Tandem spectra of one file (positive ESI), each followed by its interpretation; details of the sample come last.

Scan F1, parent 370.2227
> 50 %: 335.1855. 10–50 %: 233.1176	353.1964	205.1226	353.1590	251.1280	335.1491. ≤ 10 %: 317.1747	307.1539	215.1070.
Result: C19H32NO6+; most likely C19H28O6 as [M+NH4]+. No structure assigned. Elutes at 7.3 min.
Fragment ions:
  205.1226 C13H17O2+
  251.1280 C14H19O4+
  307.1539 C17H23O5+ loss of C2H9NO
  317.1747 C19H25O4+ loss of 2 H2O + NH3
  335.1855 C19H27O5+ loss of H2O + NH3
  353.1964 C19H29O6+ loss of NH3

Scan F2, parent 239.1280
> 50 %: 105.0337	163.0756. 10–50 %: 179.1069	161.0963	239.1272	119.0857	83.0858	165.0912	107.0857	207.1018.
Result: C13H19O4+; most likely C13H18O4 as [M+H]+. No structure assigned. Class: Benzene and substituted derivatives. Elutes at 7.3 min.
Fragment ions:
  83.0858 C6H11+
  105.0337 C7H5O+
  107.0857 C8H11+
  119.0857 C9H11+
  161.0963 C11H13O+ loss of C2H6O3
  163.0756 C10H11O2+ loss of C3H8O2
  165.0912 C10H13O2+ loss of C3H6O2
  179.1069 C11H15O2+ loss of C2H4O2
  207.1018 C12H15O3+ loss of CH4O
  239.1272 C13H19O4+ (precursor)

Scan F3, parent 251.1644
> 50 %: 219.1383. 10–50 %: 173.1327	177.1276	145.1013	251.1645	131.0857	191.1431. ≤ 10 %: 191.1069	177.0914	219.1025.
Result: C15H23O3+; most likely C15H22O3 as [M+H]+. No structure assigned. Elutes at 7.3 min.
Fragment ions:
  131.0857 C10H11+
  145.1013 C11H13+
  173.1327 C13H17+ loss of C2H6O3
  177.0914 C11H13O2+ loss of C4H10O
  177.1276 C12H17O+ loss of C3H6O2
  191.1069 C12H15O2+ loss of C3H8O
  191.1431 C13H19O+ loss of C2H4O2
  219.1383 C14H19O2+ loss of CH4O
  251.1645 C15H23O3+ (precursor)

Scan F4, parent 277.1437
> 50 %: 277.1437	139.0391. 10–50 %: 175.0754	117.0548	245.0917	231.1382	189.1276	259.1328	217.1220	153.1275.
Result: Composition C16H21O4+; not identified further. Elutes at 7.3 min.
Fragment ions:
  117.0548 C5H9O3+
  139.0391 C7H7O3+
  153.1275 C10H17O+
  175.0754 C11H11O2+
  189.1276 C13H17O+ loss of C3H4O3
  217.1220 C14H17O2+ loss of C2H4O2
  231.1382 C15H19O2+ loss of CH2O2
  259.1328 C16H19O3+ loss of H2O
  277.1437 C16H21O4+ (precursor)

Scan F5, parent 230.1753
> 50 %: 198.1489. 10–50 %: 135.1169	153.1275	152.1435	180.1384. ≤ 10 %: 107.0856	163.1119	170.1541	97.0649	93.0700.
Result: C12H24NO3+; most likely C12H23NO3 as [M+H]+. No structure assigned. Class: Fatty Acyls. Elutes at 7.3 min.
Fragment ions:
  93.0700 C7H9+
  97.0649 C6H9O+
  107.0856 C8H11+
  135.1169 C10H15+ loss of C2H9NO3
  152.1435 C10H18N+ loss of C2H6O3
  153.1275 C10H17O+ loss of C2H7NO2
  163.1119 C11H15O+ loss of CH9NO2
  170.1541 C10H20NO+ loss of C2H4O2
  180.1384 C11H18NO+ loss of CH6O2
  198.1489 C11H20NO2+ loss of CH4O

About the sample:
Source given for the study: Ocean Environmental Samples
Instrument: Q Exactive
Method: Q Exactive
Data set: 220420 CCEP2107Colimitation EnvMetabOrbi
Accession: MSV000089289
